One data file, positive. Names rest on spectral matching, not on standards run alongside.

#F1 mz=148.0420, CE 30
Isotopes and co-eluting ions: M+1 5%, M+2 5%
74.006 100 C2H4NS+ loss of C3H6O2
75.010 2
84.045 37 C4H6NO+ loss of CH4OS
88.022 3
102.001 32 C3H4NOS+ loss of C2H6O
102.037 3
102.055 13 C4H8NO2+ loss of CH2S
120.011 97 C3H6NO2S+ loss of C2H4
130.029 3
130.049 10
148.042 90 precursor
What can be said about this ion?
The ion is C5H10NO2S+. Class: Carboxylic acids and derivatives. Confidence 0.94. tR 2.0 min.

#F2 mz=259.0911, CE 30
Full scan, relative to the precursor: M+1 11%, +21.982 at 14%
70.066 4 C4H8N+
84.045 24 C4H6NO+
98.984 5
104.107 10
105.110 11
116.071 5 C5H10NO2+
130.049 100 C5H8NO3+
131.053 4
173.092 5 C7H13N2O3+ loss of C3H2O3
213.931 3
231.942 2
Best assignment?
The ion is C10H15N2O6+. Class: Carboxylic acids and derivatives. Confidence 1.00. tR 2.4 min.

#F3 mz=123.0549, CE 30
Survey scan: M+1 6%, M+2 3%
67.055 1 C5H7+ loss of CN2O
68.050 1 C4H6N+ loss of C2HNO
78.034 1
79.055 1
80.050 14 C5H6N+ loss of HNCO
81.053 1
81.070 1
95.049 5
96.044 6 C5H6NO+ loss of HCN
106.029 3 C6H4NO+ loss of NH3
112.039 2
123.055 100 precursor
Which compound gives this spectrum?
The ion is C6H7N2O+. Class: Pyridines and derivatives. Confidence 1.00. tR 2.0 min.

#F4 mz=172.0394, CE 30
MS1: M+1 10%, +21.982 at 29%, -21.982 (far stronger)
70.066 72 C4H8N+
84.045 11 C4H6NO+ loss of CH5NaOS
84.081 9 C5H10N+ loss of HNaO2S
98.060 12 C5H8NO+ loss of H3NaOS
98.984 33
116.070 100 C5H10NO2+ loss of HNaS
126.055 21
126.091 47
127.086 9
130.049 12
144.101 14
146.961 10
154.085 29
172.040 31 precursor
Annotation?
The ion is C5H11NNaO2S+. Another ion of the same compound would help confirm this. Confidence 0.98. tR 2.0 min.

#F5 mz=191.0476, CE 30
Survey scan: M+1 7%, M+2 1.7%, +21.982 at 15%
58.995 2
76.022 9 C2H6NS+
76.040 13 C2H6NO2+
86.990 2
88.022 100 C3H6NS+
100.022 4
105.000 3
116.963 4
134.973 4
144.957 3
146.026 25 C5H8NO2S+ loss of CH3NO
162.968 12
174.022 9 C6H8NO3S+ loss of NH3
191.048 18 precursor
Annotation?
C6H11N2O3S+; most likely C6H10N2O3S as [M+H]+. No structure assigned. Class: Carboxylic acids and derivatives. Confidence 0.96. tR 2.0 min.
Possible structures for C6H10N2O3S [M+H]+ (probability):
2-[[(4R)-1,3-thiazolidine-4-carbonyl]amino]acetic acid, O=C(O)CNC(=O)C1CSCN1 (in silico) (0.19)
none of these (0.81)

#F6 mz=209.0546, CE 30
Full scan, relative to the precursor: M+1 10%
82.029 3
100.039 13 C4H6NO2+
120.044 8 C7H6NO+ loss of C2H3NO3
125.034 100 C5H5N2O2+ loss of C4H4O2
139.049 8 C6H7N2O2+ loss of C3H2O2
148.039 10 C8H6NO2+ loss of CH3NO2
153.065 4
163.049 24 C8H7N2O2+ loss of CH2O2
166.049 9 C8H8NO3+ loss of HNCO
167.044 26 C7H7N2O3+ loss of C2H2O
181.060 4
191.044 63 C9H7N2O3+ loss of H2O
192.048 5
209.055 51 precursor
Identity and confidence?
The ion is C9H9N2O4+. Confidence 0.99. tR 2.4 min.

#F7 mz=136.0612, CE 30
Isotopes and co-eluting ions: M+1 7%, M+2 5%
55.935 1
81.070 1
94.040 1 C4H4N3+ loss of CH2N2
95.086 1
119.035 2 C5H3N4+ loss of NH3
136.061 100 precursor
Annotation?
The ion is C5H6N5+. Class: Imidazopyrimidines. Confidence 1.00. tR 2.1 min.

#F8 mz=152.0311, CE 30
56.050 18 C3H6N+ loss of C2HNaO3
106.049 29
110.035 36
128.045 21
135.029 100
152.031 20 precursor
What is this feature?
The ion is C5H7NNaO3+. Another ion of the same compound would help confirm this. Confidence 0.95. tR 2.3 min.

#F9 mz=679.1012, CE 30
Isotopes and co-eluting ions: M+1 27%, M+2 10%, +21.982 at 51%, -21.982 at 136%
217.055 2 C5H13O9+
322.037 5
323.020 5
340.047 37
341.052 4
372.019 38
374.035 42
375.038 3
406.007 44
407.009 3
421.018 3
550.059 19
661.091 5 C21H19F2N8O15+ loss of H2O
679.102 100 precursor
Which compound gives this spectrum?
Ion C21H21F2N8O16+; neutral C21H20F2N8O16, RDBE 15; structure open. tR 1.5 min.

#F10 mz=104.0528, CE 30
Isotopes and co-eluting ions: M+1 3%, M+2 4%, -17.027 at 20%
56.050 45 C3H6N+ loss of CH4S
58.066 26 C3H8N+ loss of CH2S
60.081 20 C3H10N+ loss of CS
61.011 100 C2H5S+ loss of C2H5N
What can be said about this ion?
The ion is C4H10NS+. May be an in-source fragment. Confidence 1.00. tR 2.2 min.

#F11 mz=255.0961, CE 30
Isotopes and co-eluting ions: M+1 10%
57.034 2 C3H5O+
85.029 2 C4H5O2+
115.039 2 C5H7O3+
123.055 100 C6H7N2O+
124.059 5
133.049 4 C5H9O4+
142.947 8
164.929 2
What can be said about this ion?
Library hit: Nicotinamide riboside; C11H15N2O5; [M]+; NC(=O)c1ccc[n+](C2OC(CO)C(O)C2O)c1. Belongs to Organooxygen compounds. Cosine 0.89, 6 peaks. tR 1.9 min.

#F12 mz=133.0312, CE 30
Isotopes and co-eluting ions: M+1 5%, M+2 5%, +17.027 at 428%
53.039 3
57.034 5 C3H5O+ loss of C2H4OS
58.996 6 C2H3S+ loss of C3H6O2
61.011 62 C2H5S+ loss of C3H4O2
74.990 3
75.027 5 C3H7S+ loss of C2H2O2
77.006 4
85.011 6 C4H5S+ loss of CH4O2
85.029 14 C4H5O2+ loss of CH4S
87.027 100 C4H7S+ loss of CH2O2
88.030 3
105.000 6 C3H5O2S+ loss of C2H4
105.037 5 C4H9OS+ loss of CO
133.031 48 precursor
What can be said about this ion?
C5H9O2S+; most likely C5H8O2S as [M+H]+. No structure assigned. Class: Lactones. Confidence 0.93. tR 2.2 min.
Possible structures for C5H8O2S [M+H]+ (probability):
3-methylsulfanyloxolan-2-one, CSC1CCOC1=O (0.42)
none of these (0.58)

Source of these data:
Organism or sample type: Homo sapiens
Treatment: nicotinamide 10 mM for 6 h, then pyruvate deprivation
Material: colorectal cancer cells
Time: 72 h pyruvate deprivation
Strain: RKO
Method: positive mode, HSS T3 reversed phase
Sample metadata: sample source: cell
Dataset: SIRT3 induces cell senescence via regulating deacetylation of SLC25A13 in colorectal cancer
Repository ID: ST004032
